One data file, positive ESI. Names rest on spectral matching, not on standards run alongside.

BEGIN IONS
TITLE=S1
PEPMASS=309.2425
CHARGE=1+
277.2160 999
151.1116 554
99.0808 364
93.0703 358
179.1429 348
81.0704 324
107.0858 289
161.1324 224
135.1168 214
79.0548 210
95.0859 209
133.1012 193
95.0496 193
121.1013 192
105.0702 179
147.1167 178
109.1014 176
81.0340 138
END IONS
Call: The ion is C19H33O3+. Confidence 1.00. RT 10.1 min.
Fragment ions: 79.0548 C6H7+ | 81.0340 C5H5O+ | 81.0704 C6H9+ | 93.0703 C7H9+ | 95.0496 C6H7O+ | 95.0859 C7H11+ | 99.0808 C6H11O+ | 105.0702 C8H9+ | 107.0858 C8H11+ | 109.1014 C8H13+ | 121.1013 C9H13+ | 133.1012 C10H13+ | 135.1168 C10H15+ | 147.1167 C11H15+ | 151.1116 C10H15O+ | 161.1324 C12H17+ | 179.1429 C12H19O+ | 277.2160 C18H29O2+ (loss of CH4O)

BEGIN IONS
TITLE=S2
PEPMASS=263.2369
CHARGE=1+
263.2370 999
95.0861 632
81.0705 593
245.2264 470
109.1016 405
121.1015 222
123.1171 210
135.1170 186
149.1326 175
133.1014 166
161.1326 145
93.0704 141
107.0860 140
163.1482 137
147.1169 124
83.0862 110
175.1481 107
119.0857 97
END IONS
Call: The ion is C18H31O+. May be an in-source fragment. Confidence 1.00. RT 10.1 min.
Fragment ions: 81.0705 C6H9+ | 83.0862 C6H11+ | 93.0704 C7H9+ | 95.0861 C7H11+ | 107.0860 C8H11+ | 109.1016 C8H13+ | 119.0857 C9H11+ | 121.1015 C9H13+ | 123.1171 C9H15+ | 133.1014 C10H13+ | 135.1170 C10H15+ | 147.1169 C11H15+ | 149.1326 C11H17+ | 161.1326 C12H17+ | 163.1482 C12H19+ | 175.1481 C13H19+ (loss of C5H12O) | 245.2264 C18H29+ (loss of H2O) | 263.2370 C18H31O+ precursor

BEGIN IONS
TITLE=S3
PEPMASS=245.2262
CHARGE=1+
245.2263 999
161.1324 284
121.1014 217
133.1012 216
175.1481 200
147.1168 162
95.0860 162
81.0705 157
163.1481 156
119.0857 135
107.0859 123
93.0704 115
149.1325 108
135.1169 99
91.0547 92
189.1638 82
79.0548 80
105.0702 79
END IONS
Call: The ion is C18H29+. Confidence 1.00. RT 10.0 min.
Fragment ions: 79.0548 C6H7+ | 81.0705 C6H9+ | 91.0547 C7H7+ | 93.0704 C7H9+ | 95.0860 C7H11+ | 105.0702 C8H9+ | 107.0859 C8H11+ | 119.0857 C9H11+ | 121.1014 C9H13+ | 133.1012 C10H13+ | 135.1169 C10H15+ | 147.1168 C11H15+ (loss of C7H14) | 149.1325 C11H17+ (loss of C7H12) | 161.1324 C12H17+ (loss of C6H12) | 163.1481 C12H19+ (loss of C6H10) | 175.1481 C13H19+ (loss of C5H10) | 189.1638 C14H21+ (loss of C4H8) | 245.2263 C18H29+ precursor

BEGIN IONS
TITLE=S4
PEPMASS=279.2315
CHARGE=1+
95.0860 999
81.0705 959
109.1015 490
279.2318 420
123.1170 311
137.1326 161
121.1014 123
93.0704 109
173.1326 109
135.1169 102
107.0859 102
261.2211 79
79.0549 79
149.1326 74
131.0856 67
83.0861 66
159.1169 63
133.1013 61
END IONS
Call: C18H30O2, seen as [M+H]+: FA 18:3. RT 10.2 min.
Fragment ions: 79.0549 C6H7+ | 81.0705 C6H9+ | 83.0861 C6H11+ | 93.0704 C7H9+ | 95.0860 C7H11+ | 107.0859 C8H11+ | 109.1015 C8H13+ | 121.1014 C9H13+ | 123.1170 C9H15+ | 131.0856 C10H11+ | 133.1013 C10H13+ | 135.1169 C10H15+ | 137.1326 C10H17+ | 149.1326 C11H17+ | 261.2211 C18H29O+ (loss of H2O) | 279.2318 C18H31O2+ precursor

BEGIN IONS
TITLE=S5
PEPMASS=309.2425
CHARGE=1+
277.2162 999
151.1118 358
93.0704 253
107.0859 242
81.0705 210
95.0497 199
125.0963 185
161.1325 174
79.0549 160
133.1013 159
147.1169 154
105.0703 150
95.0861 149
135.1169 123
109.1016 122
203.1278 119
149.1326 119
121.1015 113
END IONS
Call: The ion is C19H33O3+. Confidence 1.00. RT 10.2 min.
Fragment ions: 79.0549 C6H7+ | 81.0705 C6H9+ | 93.0704 C7H9+ | 95.0497 C6H7O+ | 95.0861 C7H11+ | 105.0703 C8H9+ | 107.0859 C8H11+ | 109.1016 C8H13+ | 121.1015 C9H13+ | 125.0963 C8H13O+ | 133.1013 C10H13+ | 135.1169 C10H15+ | 147.1169 C11H15+ | 149.1326 C11H17+ | 151.1118 C10H15O+ | 161.1325 C12H17+ | 277.2162 C18H29O2+ (loss of CH4O)

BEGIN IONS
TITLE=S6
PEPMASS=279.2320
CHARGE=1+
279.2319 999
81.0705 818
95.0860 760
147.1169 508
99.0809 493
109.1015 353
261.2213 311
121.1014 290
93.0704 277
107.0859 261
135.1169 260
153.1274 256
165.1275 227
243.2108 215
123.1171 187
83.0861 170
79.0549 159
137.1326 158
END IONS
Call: The ion is C18H31O2+. Confidence 1.00. RT 10.3 min.
Fragment ions: 79.0549 C6H7+ | 81.0705 C6H9+ | 83.0861 C6H11+ | 93.0704 C7H9+ | 95.0860 C7H11+ | 99.0809 C6H11O+ | 107.0859 C8H11+ | 109.1015 C8H13+ | 121.1014 C9H13+ | 123.1171 C9H15+ | 135.1169 C10H15+ | 137.1326 C10H17+ | 147.1169 C11H15+ | 153.1274 C10H17O+ | 165.1275 C11H17O+ | 243.2108 C18H27+ (loss of 2 H2O) | 261.2213 C18H29O+ (loss of H2O) | 279.2319 C18H31O2+ precursor

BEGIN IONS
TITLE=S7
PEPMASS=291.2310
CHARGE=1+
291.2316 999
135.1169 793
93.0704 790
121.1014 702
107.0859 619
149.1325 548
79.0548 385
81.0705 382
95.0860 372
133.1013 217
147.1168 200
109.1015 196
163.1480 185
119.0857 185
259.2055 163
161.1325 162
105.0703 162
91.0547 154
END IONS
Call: The ion is C19H31O2+. Class: Fatty Acyls. Confidence 1.00. RT 10.1 min.
Fragment ions: 79.0548 C6H7+ | 81.0705 C6H9+ | 91.0547 C7H7+ | 93.0704 C7H9+ | 95.0860 C7H11+ | 105.0703 C8H9+ | 107.0859 C8H11+ | 109.1015 C8H13+ | 119.0857 C9H11+ | 121.1014 C9H13+ | 133.1013 C10H13+ | 135.1169 C10H15+ | 147.1168 C11H15+ | 149.1325 C11H17+ | 161.1325 C12H17+ | 163.1480 C12H19+ | 259.2055 C18H27O+ (loss of CH4O) | 291.2316 C19H31O2+ precursor

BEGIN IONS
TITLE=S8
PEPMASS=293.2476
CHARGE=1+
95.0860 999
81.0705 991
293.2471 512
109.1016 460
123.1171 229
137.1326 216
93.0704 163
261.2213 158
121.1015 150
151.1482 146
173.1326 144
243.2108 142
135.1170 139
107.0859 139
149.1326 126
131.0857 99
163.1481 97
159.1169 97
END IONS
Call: Ion C19H33O2+, likely [M+H]+ of C19H32O2; structure open. Class: Fatty Acyls. Confidence 0.93. RT 10.3 min.
Fragment ions: 81.0705 C6H9+ | 93.0704 C7H9+ | 95.0860 C7H11+ | 107.0859 C8H11+ | 109.1016 C8H13+ | 121.1015 C9H13+ | 123.1171 C9H15+ | 131.0857 C10H11+ | 135.1170 C10H15+ | 137.1326 C10H17+ | 149.1326 C11H17+ | 151.1482 C11H19+ | 159.1169 C12H15+ | 163.1481 C12H19+ | 243.2108 C18H27+ (loss of CH6O2) | 261.2213 C18H29O+ (loss of CH4O) | 293.2471 C19H33O2+ precursor

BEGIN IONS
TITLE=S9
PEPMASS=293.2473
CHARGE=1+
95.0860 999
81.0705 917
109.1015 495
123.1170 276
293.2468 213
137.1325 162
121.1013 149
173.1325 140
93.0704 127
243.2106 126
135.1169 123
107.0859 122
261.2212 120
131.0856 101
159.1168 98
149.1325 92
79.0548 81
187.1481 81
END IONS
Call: Ion C19H33O2+, likely [M+H]+ of C19H32O2; structure open. Confidence 0.93. RT 10.0 min.
Fragment ions: 79.0548 C6H7+ | 81.0705 C6H9+ | 93.0704 C7H9+ | 95.0860 C7H11+ | 107.0859 C8H11+ | 109.1015 C8H13+ | 121.1013 C9H13+ | 123.1170 C9H15+ | 131.0856 C10H11+ | 135.1169 C10H15+ | 137.1325 C10H17+ | 149.1325 C11H17+ | 159.1168 C12H15+ | 243.2106 C18H27+ (loss of CH6O2) | 261.2212 C18H29O+ (loss of CH4O) | 293.2468 C19H33O2+ precursor

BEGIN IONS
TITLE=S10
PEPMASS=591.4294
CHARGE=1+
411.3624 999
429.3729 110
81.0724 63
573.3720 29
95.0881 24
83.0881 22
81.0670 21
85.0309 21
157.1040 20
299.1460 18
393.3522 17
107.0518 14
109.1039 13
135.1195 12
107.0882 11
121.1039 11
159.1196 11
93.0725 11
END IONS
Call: Unassigned. RT 10.3 min.

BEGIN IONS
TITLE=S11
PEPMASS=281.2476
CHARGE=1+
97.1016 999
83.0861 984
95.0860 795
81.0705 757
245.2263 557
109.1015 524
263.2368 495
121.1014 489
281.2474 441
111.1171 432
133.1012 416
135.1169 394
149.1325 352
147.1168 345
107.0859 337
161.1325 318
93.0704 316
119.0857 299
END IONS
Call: The ion is C18H33O2+. Class: Fatty Acyls. Confidence 1.00. RT 10.0 min.
Fragment ions: 81.0705 C6H9+ | 83.0861 C6H11+ | 93.0704 C7H9+ | 95.0860 C7H11+ | 97.1016 C7H13+ | 107.0859 C8H11+ | 109.1015 C8H13+ | 111.1171 C8H15+ | 119.0857 C9H11+ | 121.1014 C9H13+ | 133.1012 C10H13+ | 135.1169 C10H15+ | 147.1168 C11H15+ | 149.1325 C11H17+ | 245.2263 C18H29+ (loss of 2 H2O) | 263.2368 C18H31O+ (loss of H2O) | 281.2474 C18H33O2+ precursor

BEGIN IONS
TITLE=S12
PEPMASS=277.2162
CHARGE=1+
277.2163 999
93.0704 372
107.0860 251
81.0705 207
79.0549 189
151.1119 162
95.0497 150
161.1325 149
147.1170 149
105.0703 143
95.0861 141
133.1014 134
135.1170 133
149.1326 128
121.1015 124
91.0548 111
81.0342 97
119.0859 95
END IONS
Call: The ion is C18H29O2+. Confidence 1.00. RT 10.1 min.
Fragment ions: 79.0549 C6H7+ | 81.0342 C5H5O+ | 81.0705 C6H9+ | 91.0548 C7H7+ | 93.0704 C7H9+ | 95.0497 C6H7O+ | 95.0861 C7H11+ | 105.0703 C8H9+ | 107.0860 C8H11+ | 119.0859 C9H11+ | 121.1015 C9H13+ | 133.1014 C10H13+ | 135.1170 C10H15+ | 147.1170 C11H15+ | 149.1326 C11H17+ | 151.1119 C10H15O+ | 161.1325 C12H17+ | 277.2163 C18H29O2+ precursor

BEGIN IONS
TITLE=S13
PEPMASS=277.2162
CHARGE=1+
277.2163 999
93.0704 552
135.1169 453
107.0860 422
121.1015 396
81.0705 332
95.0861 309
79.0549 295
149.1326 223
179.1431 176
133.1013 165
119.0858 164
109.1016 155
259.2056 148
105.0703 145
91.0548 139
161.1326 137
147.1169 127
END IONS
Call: The ion is C18H29O2+. Confidence 1.00. RT 10.0 min.
Fragment ions: 79.0549 C6H7+ | 81.0705 C6H9+ | 91.0548 C7H7+ | 93.0704 C7H9+ | 95.0861 C7H11+ | 105.0703 C8H9+ | 107.0860 C8H11+ | 109.1016 C8H13+ | 119.0858 C9H11+ | 121.1015 C9H13+ | 133.1013 C10H13+ | 135.1169 C10H15+ | 147.1169 C11H15+ | 149.1326 C11H17+ | 161.1326 C12H17+ | 179.1431 C12H19O+ (loss of C6H10O) | 259.2056 C18H27O+ (loss of H2O) | 277.2163 C18H29O2+ precursor

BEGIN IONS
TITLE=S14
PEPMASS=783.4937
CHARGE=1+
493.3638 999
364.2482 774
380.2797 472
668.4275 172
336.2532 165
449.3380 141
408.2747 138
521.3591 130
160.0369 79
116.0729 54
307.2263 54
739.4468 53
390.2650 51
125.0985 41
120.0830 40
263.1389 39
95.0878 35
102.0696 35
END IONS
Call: Not annotated. RT 10.1 min.

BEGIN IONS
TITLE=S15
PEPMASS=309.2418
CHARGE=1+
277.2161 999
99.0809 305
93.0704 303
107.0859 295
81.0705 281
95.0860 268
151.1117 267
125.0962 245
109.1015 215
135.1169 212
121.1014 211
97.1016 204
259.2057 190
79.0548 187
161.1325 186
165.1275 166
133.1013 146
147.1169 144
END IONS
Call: The ion is C19H33O3+. Confidence 1.00. RT 10.0 min.
Fragment ions: 79.0548 C6H7+ | 81.0705 C6H9+ | 93.0704 C7H9+ | 95.0860 C7H11+ | 97.1016 C7H13+ | 99.0809 C6H11O+ | 107.0859 C8H11+ | 109.1015 C8H13+ | 121.1014 C9H13+ | 125.0962 C8H13O+ | 133.1013 C10H13+ | 135.1169 C10H15+ | 147.1169 C11H15+ | 151.1117 C10H15O+ | 161.1325 C12H17+ | 165.1275 C11H17O+ | 259.2057 C18H27O+ (loss of CH6O2) | 277.2161 C18H29O2+ (loss of CH4O)

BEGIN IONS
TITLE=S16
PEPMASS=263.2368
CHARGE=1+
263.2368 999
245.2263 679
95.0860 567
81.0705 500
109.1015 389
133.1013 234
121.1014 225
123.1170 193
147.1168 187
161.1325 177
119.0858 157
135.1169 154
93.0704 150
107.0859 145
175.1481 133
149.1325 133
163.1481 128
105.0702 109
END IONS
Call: The ion is C18H31O+. Class: Fatty Acyls. May be an in-source fragment. Confidence 1.00. RT 10.2 min.
Fragment ions: 81.0705 C6H9+ | 93.0704 C7H9+ | 95.0860 C7H11+ | 105.0702 C8H9+ | 107.0859 C8H11+ | 109.1015 C8H13+ | 119.0858 C9H11+ | 121.1014 C9H13+ | 123.1170 C9H15+ | 133.1013 C10H13+ | 135.1169 C10H15+ | 147.1168 C11H15+ | 149.1325 C11H17+ | 161.1325 C12H17+ | 163.1481 C12H19+ | 175.1481 C13H19+ (loss of C5H12O) | 245.2263 C18H29+ (loss of H2O) | 263.2368 C18H31O+ precursor

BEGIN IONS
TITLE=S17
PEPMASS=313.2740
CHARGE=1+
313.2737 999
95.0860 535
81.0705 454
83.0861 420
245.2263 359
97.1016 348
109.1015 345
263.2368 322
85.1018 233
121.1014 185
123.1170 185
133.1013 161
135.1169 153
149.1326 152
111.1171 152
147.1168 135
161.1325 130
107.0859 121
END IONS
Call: The ion is C19H37O3+. Confidence 1.00. RT 10.2 min.
Fragment ions: 81.0705 C6H9+ | 83.0861 C6H11+ | 85.1018 C6H13+ | 95.0860 C7H11+ | 97.1016 C7H13+ | 107.0859 C8H11+ | 109.1015 C8H13+ | 111.1171 C8H15+ | 121.1014 C9H13+ | 123.1170 C9H15+ | 133.1013 C10H13+ | 135.1169 C10H15+ | 147.1168 C11H15+ | 149.1326 C11H17+ | 161.1325 C12H17+ | 245.2263 C18H29+ (loss of CH8O3) | 263.2368 C18H31O+ (loss of CH6O2) | 313.2737 C19H37O3+ precursor

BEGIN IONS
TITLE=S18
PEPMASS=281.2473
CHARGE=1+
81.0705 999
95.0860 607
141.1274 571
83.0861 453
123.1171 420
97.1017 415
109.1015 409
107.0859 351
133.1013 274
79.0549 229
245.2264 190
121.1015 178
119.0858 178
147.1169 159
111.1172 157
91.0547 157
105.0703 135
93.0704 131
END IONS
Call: The ion is C18H33O2+. Confidence 1.00. RT 10.4 min.
Fragment ions: 79.0549 C6H7+ | 81.0705 C6H9+ | 83.0861 C6H11+ | 91.0547 C7H7+ | 93.0704 C7H9+ | 95.0860 C7H11+ | 97.1017 C7H13+ | 105.0703 C8H9+ | 107.0859 C8H11+ | 109.1015 C8H13+ | 111.1172 C8H15+ | 119.0858 C9H11+ | 121.1015 C9H13+ | 123.1171 C9H15+ | 133.1013 C10H13+ | 141.1274 C9H17O+ | 147.1169 C11H15+ | 245.2264 C18H29+ (loss of 2 H2O)

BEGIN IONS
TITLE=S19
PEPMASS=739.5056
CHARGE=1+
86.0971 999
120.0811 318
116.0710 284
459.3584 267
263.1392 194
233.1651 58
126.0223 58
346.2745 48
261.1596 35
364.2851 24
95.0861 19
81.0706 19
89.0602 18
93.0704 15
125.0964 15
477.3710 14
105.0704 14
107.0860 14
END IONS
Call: Ion C42H67N4O7+, likely [M+H]+ of C42H66N4O7; structure open. Class: Carboxylic acids and derivatives. Confidence 0.91. RT 10.1 min.
Candidates for C42H66N4O7 [M+H]+, with the chance of each: CCCCCC=CCC=CCCCCCCCC(=O)NC(C(=O)NC(C(=O)NC(Cc1ccccc1)C(=O)N1CCCC1C(=O)O)C(C)CC)C(C)O (in silico), p=18% | none of these, p=82%
Fragment ions: 86.0971 C5H12N+ | 116.0710 C5H10NO2+ | 120.0811 C8H10N+ | 233.1651 C14H21N2O+ | 263.1392 C14H19N2O3+ | 346.2745 C22H36NO2+ | 459.3584 C28H47N2O3+

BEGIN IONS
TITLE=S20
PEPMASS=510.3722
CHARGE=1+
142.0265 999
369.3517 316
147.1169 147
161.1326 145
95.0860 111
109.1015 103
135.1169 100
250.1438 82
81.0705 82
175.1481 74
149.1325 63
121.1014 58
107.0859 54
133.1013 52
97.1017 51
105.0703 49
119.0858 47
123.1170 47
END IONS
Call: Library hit: CC(C)CCCC(C)C1CCC2C3CC=C4CC(OP(=O)(O)OCCN)CCC4(C)C3CCC12C; C29H52NO4P; [M+H]+. RT 10.1 min.
Fragment ions: 81.0705 C6H9+ | 95.0860 C7H11+ | 97.1017 C7H13+ | 105.0703 C8H9+ | 107.0859 C8H11+ | 109.1015 C8H13+ | 119.0858 C9H11+ | 121.1014 C9H13+ | 123.1170 C9H15+ | 133.1013 C10H13+ | 135.1169 C10H15+ | 142.0265 C2H9NO4P+ | 147.1169 C11H15+ | 149.1325 C11H17+ | 161.1326 C12H17+ | 175.1481 C13H19+ | 369.3517 C27H45+

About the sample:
Species: Mus musculus
MS platform: Q Exactive
Study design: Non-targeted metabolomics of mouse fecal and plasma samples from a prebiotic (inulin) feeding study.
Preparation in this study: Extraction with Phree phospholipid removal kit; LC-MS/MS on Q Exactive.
This injection: material: feces; treatment: inulin prebiotic; extract: Phree phospholipid removal kit
Project: Plasma and Fecal Samples
